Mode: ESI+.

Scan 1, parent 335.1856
133.1013 : 1000
211.1483 : 950 <C16H19+>
257.1540 : 758 <C17H21O2+>
81.0701 : 745 <C6H9+>
105.0700 : 666 <C8H9+>
157.1014 : 654 <C12H13+>
335.1856 : 652 <precursor>
107.0857 : 608 <C8H11+>
197.1326 : 585 <C15H17+>
169.1013 : 570 <C13H13+>
131.0858 : 489 <C10H11+>
95.0856 : 473 <C7H11+>
119.0857 : 469 <C9H11+>
149.0964 : 462 <C10H13O+>
239.1434 : 460 <C17H19O+>
145.1014 : 450
317.2128 : 442
317.1756 : 419 <C19H25O4+>
159.0806 : 405 <C11H11O+>
229.1590 : 404 <C16H21O+>
143.0862 : 386 <C11H11+>
161.0961 : 365 <C11H13O+>
109.1013 : 350 <C8H13+>
299.2019 : 341
93.0700 : 336 <C7H9+>
159.1170 : 333 <C12H15+>
109.0649 : 299 <C7H9O+>
183.1168 : 295 <C14H15+>
The ion is C19H27O5+. Estimated probability 0.98. RT = 469 s

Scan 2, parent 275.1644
275.1645 : 1000 <precursor>
81.0337 : 577
105.0700 : 402 <C8H9+>
257.1543 : 376 <C17H21O2+>
119.0857 : 357 <C9H11+>
133.1013 : 349
145.1013 : 296
211.1484 : 290 <C16H19+>
169.1014 : 268 <C13H13+>
157.1014 : 253 <C12H13+>
197.1328 : 250 <C15H17+>
131.0856 : 246 <C10H11+>
93.0700 : 220 <C7H9+>
99.0441 : 219
143.0857 : 218 <C11H11+>
81.0701 : 216 <C6H9+>
229.1592 : 207 <C16H21O+>
159.1171 : 201 <C12H15+>
161.0963 : 192 <C11H13O+>
83.0493 : 188
95.0857 : 185 <C7H11+>
107.0856 : 184 <C8H11+>
147.1171 : 181 <C11H15+>
171.1169 : 172 <C13H15+>
183.1169 : 167 <C14H15+>
215.1432 : 165 <C15H19O+>
95.0492 : 158
175.1119 : 152 <C12H15O+>
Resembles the [M+H]+ spectrum of Damsin (C=C1C(=O)OC2C1CCC(C)C1CCC(=O)C12C, m/z 249.1485); the precursor differs by +C2H2. (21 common, 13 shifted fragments) Likely C17H22O3, observed as [M+H]+. Treat the relationship as a lead only. RT = 468 s

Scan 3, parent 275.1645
213.1640 : 1000 <C16H21+>
275.1643 : 784 <precursor>
197.1326 : 688 <C15H17+>
231.1747 : 380 <C16H23O+>
257.1540 : 332 <C17H21O2+>
81.0338 : 272 <C5H5O+>
105.0701 : 226 <C8H9+>
131.0857 : 225 <C10H11+>
229.1591 : 218 <C16H21O+>
157.1015 : 213 <C12H13+>
171.1171 : 210 <C13H15+>
211.1483 : 198 <C16H19+>
169.1014 : 186 <C13H13+>
239.1433 : 171 <C17H19O+>
133.1013 : 167
143.0857 : 163 <C11H11+>
145.1013 : 157
119.0857 : 154 <C9H11+>
155.0856 : 140 <C12H11+>
215.1433 : 132 <C15H19O+>
81.0702 : 124 <C6H9+>
187.1483 : 116 <C14H19+>
159.1170 : 114 <C12H15+>
161.0964 : 112 <C11H13O+>
195.1172 : 112 <C15H15+>
185.1328 : 108 <C14H17+>
147.1170 : 106 <C11H15+>
183.1170 : 105 <C14H15+>
The ion is C17H23O3+. Estimated probability 1.00. RT = 461 s

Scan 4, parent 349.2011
331.1909 : 1000 <C20H27O4+>
349.2007 : 995 <precursor>
313.1799 : 484 <C20H25O3+>
109.1013 : 468 <C8H13+>
107.0856 : 375 <C8H11+>
95.0856 : 345 <C7H11+>
285.1850 : 332 <C19H25O2+>
157.1015 : 311 <C12H13+>
119.0857 : 307 <C9H11+>
93.0700 : 281 <C7H9+>
145.1013 : 276
105.0700 : 276 <C8H9+>
159.1170 : 272 <C12H15+>
133.1012 : 270
121.1012 : 251
81.0701 : 244 <C6H9+>
135.0805 : 240 <C9H11O+>
171.1171 : 228 <C13H15+>
303.1960 : 227 <C19H27O3+>
123.0805 : 227 <C8H11O+>
131.0855 : 225 <C10H11+>
331.1533 : 224
151.0753 : 211 <C9H11O2+>
161.0960 : 202 <C11H13O+>
149.0964 : 196 <C10H13O+>
143.0858 : 188 <C11H11+>
183.1169 : 188 <C14H15+>
257.1541 : 184 <C17H21O2+>
The ion is C20H29O5+. Estimated probability 1.00. RT = 471 s

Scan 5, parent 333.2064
333.2065 : 1000 <precursor>
315.1956 : 788 <C20H27O3+>
315.1592 : 546
107.0856 : 469 <C8H11+>
109.1013 : 451 <C8H13+>
297.1855 : 437 <C20H25O2+>
171.1170 : 412 <C13H15+>
119.0858 : 399 <C9H11+>
121.1012 : 393
157.1013 : 392 <C12H13+>
133.1015 : 384
145.1013 : 375
95.0857 : 360 <C7H11+>
81.0701 : 341 <C6H9+>
105.0700 : 335 <C8H9+>
93.0700 : 327 <C7H9+>
131.0859 : 315 <C10H11+>
159.1174 : 314 <C12H15+>
135.0805 : 312 <C9H11O+>
287.1646 : 305 <C18H23O3+>
123.0806 : 294 <C8H11O+>
95.0493 : 289 <C6H7O+>
149.0964 : 286 <C10H13O+>
151.0756 : 280 <C9H11O2+>
185.1326 : 278 <C14H17+>
143.0858 : 278 <C11H11+>
213.1281 : 278 <C15H17O+>
269.1890 : 271
The ion is C20H29O4+. Estimated probability 1.00. RT = 471 s

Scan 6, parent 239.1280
163.0755 : 1000 <C10H11O2+>
105.0336 : 993 <C7H5O+>
95.0492 : 286 <C6H7O+>
113.0598 : 276 <C6H9O2+>
163.1118 : 217 <C11H15O+>
221.1538 : 202
239.1273 : 165 <precursor>
197.1173 : 150 <C11H17O3+>
123.0805 : 143 <C8H11O+>
121.1013 : 129
145.1013 : 106
109.1013 : 100 <C8H13+>
179.1069 : 94 <C11H15O2+>
119.0856 : 79 <C9H11+>
203.1434 : 79
161.1327 : 67 <C12H17+>
83.0494 : 59 <C5H7O+>
107.0856 : 53 <C8H11+>
93.0700 : 49 <C7H9+>
133.1013 : 49
95.0856 : 46 <C7H11+>
105.0699 : 45 <C8H9+>
185.1327 : 43
221.1191 : 43
175.1483 : 41
123.0443 : 39
193.1225 : 38
137.0964 : 38
C13H19O4+; most likely C13H18O4 as [M+H]+. No structure assigned. Estimated probability 0.95. RT = 465 s

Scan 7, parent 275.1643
275.1642 : 1000 <precursor>
81.0338 : 752 <C5H5O+>
105.0700 : 371 <C8H9+>
133.1014 : 359
119.0858 : 300 <C9H11+>
145.1014 : 287
197.1328 : 282
169.1013 : 266 <C13H13+>
131.0858 : 261 <C10H11+>
143.0859 : 251 <C11H11+>
257.1533 : 242 <C17H21O2+>
93.0700 : 241 <C7H9+>
83.0493 : 223
157.1015 : 218 <C12H13+>
81.0701 : 196 <C6H9+>
99.0442 : 194
147.1169 : 193 <C11H15+>
91.0543 : 192 <C7H7+>
211.1485 : 189 <C16H19+>
161.0968 : 187 <C11H13O+>
95.0855 : 179 <C7H11+>
95.0491 : 174 <C6H7O+>
175.1122 : 165 <C12H15O+>
229.1587 : 163
215.1434 : 152 <C15H19O+>
79.0545 : 148 <C6H7+>
159.0808 : 147 <C11H11O+>
107.0856 : 144 <C8H11+>
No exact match. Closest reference: 5-[2-(furan-3-yl)ethyl]-8-hydroxy-5,6,8a-trimethyl-3,4,4a,6,7,8-hexahydronaphthalene-1-carboxylic acid, CC1CC(O)C2(C)C(C(=O)O)=CCCC2C1(C)CCc1ccoc1 ([M+H]+ 333.2060), shifted by -58.0419 (-C3H6O). 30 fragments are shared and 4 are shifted. Likely C17H22O3, observed as [M+H]+. Treat the relationship as a lead only. RT = 474 s

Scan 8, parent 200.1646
81.0700 : 1000 <C6H9+>
95.0855 : 943 <C7H11+>
147.1168 : 581 <C11H15+>
85.0649 : 503 <C5H9O+>
165.1274 : 399 <C11H17O+>
183.1380 : 201 <C11H19O2+>
123.1167 : 169 <C9H15+>
119.0855 : 157 <C9H11+>
105.0698 : 154 <C8H9+>
121.1011 : 135
91.0542 : 108 <C7H7+>
99.0804 : 94 <C6H11O+>
97.0648 : 90 <C6H9O+>
137.1324 : 87 <C10H17+>
79.0544 : 77 <C6H7+>
200.1644 : 77 <precursor>
83.0856 : 64 <C6H11+>
107.0855 : 64 <C8H11+>
93.0699 : 49 <C7H9+>
135.1168 : 28
123.0805 : 26
83.0493 : 25
97.1011 : 24
127.0753 : 21
109.0648 : 18
182.1539 : 18
153.1274 : 16
109.1012 : 14
The ion is C11H22NO2+. Estimated probability 0.96. RT = 464 s

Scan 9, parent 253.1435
207.1381 : 1000 <C13H19O2+>
253.1435 : 696 <precursor>
197.0810 : 609 <C10H13O4+>
179.0704 : 253 <C10H11O3+>
85.0650 : 202 <C5H9O+>
127.0755 : 158 <C7H11O2+>
109.0649 : 134 <C7H9O+>
151.0756 : 125 <C9H11O2+>
235.1329 : 106 <C14H19O3+>
113.0598 : 83 <C6H9O2+>
169.0864 : 82 <C9H13O3+>
107.0856 : 81 <C8H11+>
159.1170 : 76 <C12H15+>
217.1230 : 63 <C14H17O2+>
81.0701 : 62 <C6H9+>
235.1696 : 58
209.1537 : 58 <C13H21O2+>
119.0856 : 57 <C9H11+>
217.1585 : 47
121.1013 : 47
133.1013 : 43
111.0805 : 42 <C7H11O+>
95.0856 : 38
125.0962 : 38
199.1482 : 37
177.1277 : 37
147.1169 : 33
123.1169 : 30
C14H21O4+; most likely C14H20O4 as [M+H]+. No structure assigned. Estimated probability 0.89. RT = 483 s

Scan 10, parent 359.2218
109.1014 : 1000 <C8H13+>
197.1328 : 653 <C15H17+>
143.0858 : 495 <C11H11+>
145.1014 : 473
169.1014 : 467 <C13H13+>
155.0858 : 460 <C12H11+>
131.0857 : 455 <C10H11+>
105.0700 : 429 <C8H9+>
159.1171 : 427 <C12H15+>
157.1015 : 423 <C12H13+>
171.1170 : 408 <C13H15+>
253.1956 : 396 <C19H25+>
119.0857 : 390 <C9H11+>
183.1170 : 381 <C14H15+>
225.1278 : 359 <C16H17O+>
185.1328 : 348 <C14H17+>
95.0857 : 346 <C7H11+>
81.0702 : 342 <C6H9+>
281.1904 : 334 <C20H25O+>
93.0700 : 314 <C7H9+>
133.1013 : 296
107.0856 : 293 <C8H11+>
211.1485 : 286 <C16H19+>
173.1327 : 276 <C13H17+>
215.1435 : 269 <C15H19O+>
299.2007 : 250 <C20H27O2+>
173.0965 : 231 <C12H13O+>
243.1384 : 228 <C16H19O2+>
The ion is C22H31O4+. Estimated probability 1.00. RT = 479 s

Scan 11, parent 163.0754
105.0336 : 1000 <C7H5O+>
163.0755 : 689 <precursor>
145.1013 : 166
107.0856 : 57 <C8H11+>
105.0699 : 47 <C8H9+>
121.1012 : 47
95.0493 : 46 <C6H7O+>
117.0700 : 34
133.0286 : 29
145.0650 : 27
91.0542 : 26
135.0806 : 26
93.0699 : 24
135.0442 : 24
130.0779 : 21
89.0600 : 18
79.0544 : 16
135.1165 : 16
119.0855 : 14
107.0493 : 13
81.0702 : 13
The ion is C10H11O2+. Estimated probability 1.00. RT = 465 s

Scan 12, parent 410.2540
297.1852 : 1000 <C20H25O2+>
251.1797 : 347 <C19H23+>
121.1013 : 334
131.0857 : 298 <C10H11+>
241.1227 : 294
81.0701 : 289 <C6H9+>
279.1747 : 283 <C20H23O+>
195.1171 : 280 <C15H15+>
177.0912 : 240 <C11H13O2+>
269.1901 : 238 <C19H25O+>
119.0857 : 226 <C9H11+>
229.1226 : 222
157.1014 : 213 <C12H13+>
159.1170 : 212 <C12H15+>
145.1013 : 212
159.0807 : 204 <C11H11O+>
315.1952 : 203 <C20H27O3+>
105.0700 : 189 <C8H9+>
209.1329 : 185 <C16H17+>
95.0856 : 184 <C7H11+>
143.0857 : 182 <C11H11+>
91.0543 : 181 <C7H7+>
197.1326 : 177 <C15H17+>
183.1169 : 177 <C14H15+>
213.1278 : 170 <C15H17O+>
155.0857 : 163 <C12H11+>
107.0856 : 159 <C8H11+>
185.1325 : 156 <C14H17+>
C22H36NO6+; most likely C22H32O6 as [M+NH4]+. No structure assigned. Estimated probability 0.93. RT = 469 s

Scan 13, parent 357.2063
297.1852 : 1000 <C20H25O2+>
121.1013 : 779
251.1797 : 706 <C19H23+>
195.1170 : 674 <C15H15+>
209.1326 : 508 <C16H17+>
241.1225 : 476 <C16H17O2+>
279.1747 : 474 <C20H23O+>
119.0857 : 404 <C9H11+>
183.1170 : 379 <C14H15+>
155.0856 : 365 <C12H11+>
157.1014 : 357 <C12H13+>
159.1170 : 343 <C12H15+>
105.0700 : 334 <C8H9+>
131.0856 : 321 <C10H11+>
197.1326 : 309 <C15H17+>
169.1013 : 297 <C13H13+>
143.0857 : 293 <C11H11+>
93.0700 : 283 <C7H9+>
223.1123 : 249 <C16H15O+>
81.0701 : 248 <C6H9+>
95.0856 : 245 <C7H11+>
145.1013 : 240
181.1012 : 222 <C14H13+>
229.1226 : 215 <C15H17O2+>
211.1482 : 211 <C16H19+>
255.1383 : 209 <C17H19O2+>
237.1277 : 198 <C17H17O+>
213.1275 : 194 <C15H17O+>
The ion is C22H29O4+. Estimated probability 1.00. RT = 468 s

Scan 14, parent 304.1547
287.1281 : 1000 <C17H19O4+>
223.1120 : 992 <C16H15O+>
269.1175 : 783 <C17H17O3+>
147.0442 : 590 <C9H7O2+>
241.1227 : 504 <C16H17O2+>
197.1326 : 149 <C15H17+>
149.0599 : 128 <C9H9O2+>
304.1560 : 92 <precursor>
225.1280 : 67 <C16H17O+>
251.1068 : 65 <C17H15O2+>
208.0884 : 50
197.0964 : 44 <C14H13O+>
173.0599 : 43 <C11H9O2+>
195.1171 : 37
207.1166 : 27
81.0701 : 27
161.0599 : 22
105.0699 : 21
99.0441 : 18
286.1852 : 17
111.1169 : 16
155.0857 : 15
93.0700 : 14
286.1501 : 13
107.0857 : 13
95.0856 : 13
121.1013 : 12
213.1274 : 11
C17H22NO4+; most likely C17H18O4 as [M+NH4]+. No structure assigned. Estimated probability 0.96. RT = 463 s

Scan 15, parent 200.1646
81.0701 : 1000 <C6H9+>
95.0856 : 967 <C7H11+>
147.1170 : 638 <C11H15+>
85.0650 : 570 <C5H9O+>
165.1276 : 455 <C11H17O+>
183.1382 : 230 <C11H19O2+>
123.1170 : 169 <C9H15+>
119.0856 : 158 <C9H11+>
105.0700 : 153 <C8H9+>
91.0544 : 128 <C7H7+>
121.1013 : 127
99.0806 : 111 <C6H11O+>
200.1656 : 104 <precursor>
97.0649 : 98 <C6H9O+>
137.1326 : 87 <C10H17+>
128.9509 : 74
79.0545 : 71 <C6H7+>
107.0856 : 68 <C8H11+>
83.0857 : 62 <C6H11+>
93.0700 : 50 <C7H9+>
109.0652 : 44 <C7H9O+>
146.9616 : 34
135.1171 : 34
123.0807 : 31
97.1012 : 29
83.0495 : 28
182.1537 : 25
127.0751 : 23
The ion is C11H22NO2+. Estimated probability 0.96. RT = 470 s

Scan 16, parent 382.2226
347.1857 : 1000 <C20H27O5+>
365.1967 : 710 <C20H29O6+>
329.1751 : 487 <C20H25O4+>
301.1803 : 447 <C19H25O3+>
319.1909 : 331 <C19H27O4+>
283.1698 : 255 <C19H23O2+>
115.0756 : 253 <C6H11O2+>
365.1582 : 227
287.1646 : 187 <C18H23O3+>
273.1853 : 180 <C18H25O2+>
311.1649 : 173 <C20H23O3+>
347.1483 : 172
259.1700 : 169 <C17H23O2+>
107.0855 : 160 <C8H11+>
109.1013 : 157 <C8H13+>
319.1542 : 157 <C18H23O5+>
95.0856 : 154 <C7H11+>
305.1751 : 153 <C18H25O4+>
81.0701 : 153 <C6H9+>
173.1329 : 144 <C13H17+>
159.1170 : 140 <C12H15+>
145.1015 : 138
119.0856 : 134 <C9H11+>
171.1165 : 130 <C13H15+>
203.1071 : 121 <C13H15O2+>
382.2184 : 120 <precursor>
157.1016 : 118 <C12H13+>
255.1744 : 117 <C18H23O+>
C20H32NO6+; most likely C20H28O6 as [M+NH4]+. No structure assigned. Estimated probability 0.99. RT = 466 s

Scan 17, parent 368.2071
291.1594 : 1000 <C17H23O4+>
273.1489 : 907 <C17H21O3+>
255.1383 : 810 <C17H19O2+>
199.1329 : 298 <C11H19O3+>
227.1434 : 249 <C16H19O+>
351.1804 : 230 <C19H27O6+>
333.1697 : 215 <C19H25O5+>
213.0914 : 201
209.1328 : 199 <C16H17+>
215.1433 : 189 <C15H19O+>
245.1539 : 163 <C16H21O2+>
229.1590 : 140 <C16H21O+>
105.0700 : 136 <C8H9+>
211.1484 : 132 <C16H19+>
199.1489 : 103 <C15H19+>
169.1013 : 99 <C13H13+>
183.1382 : 98 <C11H19O2+>
145.1013 : 86
305.1752 : 83 <C18H25O4+>
185.1325 : 78 <C14H17+>
237.1280 : 74 <C17H17O+>
119.0857 : 71 <C9H11+>
287.1642 : 71 <C18H23O3+>
333.2066 : 71
189.0913 : 66 <C12H13O2+>
315.1959 : 61
315.1592 : 59 <C19H23O4+>
157.1015 : 58 <C12H13+>
C19H30NO6+; most likely C19H26O6 as [M+NH4]+. No structure assigned. Estimated probability 1.00. RT = 472 s

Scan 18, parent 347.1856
347.1844 : 1000 <precursor>
329.1748 : 279 <C20H25O4+>
311.1646 : 173 <C20H23O3+>
283.1695 : 149 <C19H23O2+>
129.0184 : 146 <C5H5O4+>
93.0701 : 131 <C7H9+>
107.0857 : 128 <C8H11+>
145.1013 : 126
159.1172 : 124 <C12H15+>
301.1801 : 120 <C19H25O3+>
95.0855 : 118 <C7H11+>
135.0802 : 113 <C9H11O+>
105.0701 : 111 <C8H9+>
133.1013 : 111
119.0857 : 110 <C9H11+>
171.1173 : 108 <C13H15+>
81.0701 : 106 <C6H9+>
157.1015 : 106 <C12H13+>
131.0856 : 99 <C10H11+>
269.1538 : 95 <C18H21O2+>
109.0650 : 88 <C7H9O+>
109.1014 : 88 <C8H13+>
123.0808 : 87 <C8H11O+>
197.1324 : 86 <C15H17+>
121.1013 : 85
329.2117 : 82
161.0963 : 82 <C11H13O+>
255.1749 : 81 <C18H23O+>
The ion is C20H27O5+. Estimated probability 0.99. RT = 472 s

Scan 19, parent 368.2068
351.1805 : 1000 <C19H27O6+>
333.1699 : 652 <C19H25O5+>
305.1748 : 351 <C18H25O4+>
287.1646 : 326 <C18H23O3+>
315.1594 : 279 <C19H23O4+>
315.1961 : 221
333.2066 : 204
273.1490 : 202 <C17H21O3+>
291.1595 : 181 <C17H23O4+>
245.1540 : 171 <C16H21O2+>
368.2115 : 170 <precursor>
255.1382 : 153 <C17H19O2+>
269.1540 : 150 <C18H21O2+>
259.1697 : 147 <C17H23O2+>
309.1702 : 137 <C17H25O5+>
227.1433 : 132 <C16H19O+>
119.0856 : 115 <C9H11+>
107.0856 : 112 <C8H11+>
97.0649 : 112 <C6H9O+>
157.1012 : 105 <C12H13+>
263.1646 : 104 <C16H23O3+>
95.0856 : 104 <C7H11+>
109.1013 : 103 <C8H13+>
287.2003 : 102
133.1012 : 98
241.1588 : 98 <C17H21O+>
145.1012 : 94
297.1853 : 93
C19H30NO6+; most likely C19H26O6 as [M+NH4]+. No structure assigned. Estimated probability 0.98. RT = 463 s

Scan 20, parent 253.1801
235.1696 : 1000 <C15H23O2+>
217.1590 : 284 <C15H21O+>
159.1171 : 257 <C12H15+>
107.0856 : 228 <C8H11+>
119.0856 : 227 <C9H11+>
235.1341 : 206
109.1013 : 204 <C8H13+>
133.1013 : 193
147.1170 : 193 <C11H15+>
189.1640 : 176 <C14H21+>
175.1482 : 164 <C13H19+>
175.1121 : 157 <C12H15O+>
161.1326 : 155 <C12H17+>
173.1328 : 153 <C13H17+>
151.1120 : 147 <C10H15O+>
121.1012 : 145
95.0857 : 143 <C7H11+>
105.0700 : 140 <C8H9+>
93.0700 : 140 <C7H9+>
109.0649 : 136 <C7H9O+>
199.1483 : 134 <C15H19+>
81.0701 : 130 <C6H9+>
189.1277 : 126 <C13H17O+>
123.0805 : 122 <C8H11O+>
157.1014 : 121 <C12H13+>
217.1236 : 120
169.0863 : 117 <C9H13O3+>
193.1227 : 115 <C12H17O2+>
C15H25O3+; most likely C15H24O3 as [M+H]+. No structure assigned. Estimated probability 0.84. RT = 471 s

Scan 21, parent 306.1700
289.1439 : 1000 <C17H21O4+>
243.1385 : 616 <C16H19O2+>
225.1279 : 489 <C16H17O+>
151.0756 : 452 <C9H11O2+>
271.1333 : 406 <C17H19O3+>
93.0700 : 245 <C7H9+>
207.1171 : 135 <C16H15+>
197.1327 : 114 <C15H17+>
105.0700 : 111 <C8H9+>
107.0858 : 98 <C8H11+>
81.0701 : 76 <C6H9+>
149.0599 : 76 <C9H9O2+>
199.1487 : 76 <C15H19+>
306.1718 : 75 <precursor>
155.0858 : 67 <C12H11+>
147.0442 : 64 <C9H7O2+>
215.1435 : 54 <C15H19O+>
143.0855 : 46 <C11H11+>
229.1237 : 42
133.0648 : 39
123.0805 : 38
115.0757 : 36
121.0649 : 35
157.1225 : 33
115.1232 : 30
197.0962 : 27
175.0759 : 27
157.1014 : 26
C17H24NO4+; most likely C17H20O4 as [M+NH4]+. No structure assigned. Estimated probability 0.99. RT = 478 s

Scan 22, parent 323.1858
209.1330 : 1000 <C16H17+>
227.1434 : 957 <C16H19O+>
305.1752 : 867 <C18H25O4+>
323.1852 : 862 <precursor>
287.1647 : 758 <C18H23O3+>
157.1014 : 739 <C12H13+>
195.1172 : 599 <C15H15+>
255.1386 : 595 <C17H19O2+>
93.0700 : 594 <C7H9+>
185.1327 : 574 <C14H17+>
119.0856 : 573 <C9H11+>
81.0701 : 571 <C6H9+>
107.0856 : 522 <C8H11+>
259.1698 : 504 <C17H23O2+>
95.0856 : 499 <C7H11+>
245.1539 : 489 <C16H21O2+>
199.1484 : 487 <C15H19+>
109.0650 : 485 <C7H9O+>
127.0756 : 478 <C7H11O2+>
145.1012 : 466
213.1279 : 431 <C15H17O+>
121.1013 : 417
85.0650 : 410 <C5H9O+>
123.0806 : 396 <C8H11O+>
109.1014 : 391 <C8H13+>
105.0701 : 387 <C8H9+>
97.0650 : 378 <C6H9O+>
135.0805 : 376 <C9H11O+>
C18H27O5+; most likely C18H26O5 as [M+H]+. No structure assigned. Estimated probability 0.92. RT = 462 s

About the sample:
Source given for the study: environmental samples
Acquired on: Q Exactive
Study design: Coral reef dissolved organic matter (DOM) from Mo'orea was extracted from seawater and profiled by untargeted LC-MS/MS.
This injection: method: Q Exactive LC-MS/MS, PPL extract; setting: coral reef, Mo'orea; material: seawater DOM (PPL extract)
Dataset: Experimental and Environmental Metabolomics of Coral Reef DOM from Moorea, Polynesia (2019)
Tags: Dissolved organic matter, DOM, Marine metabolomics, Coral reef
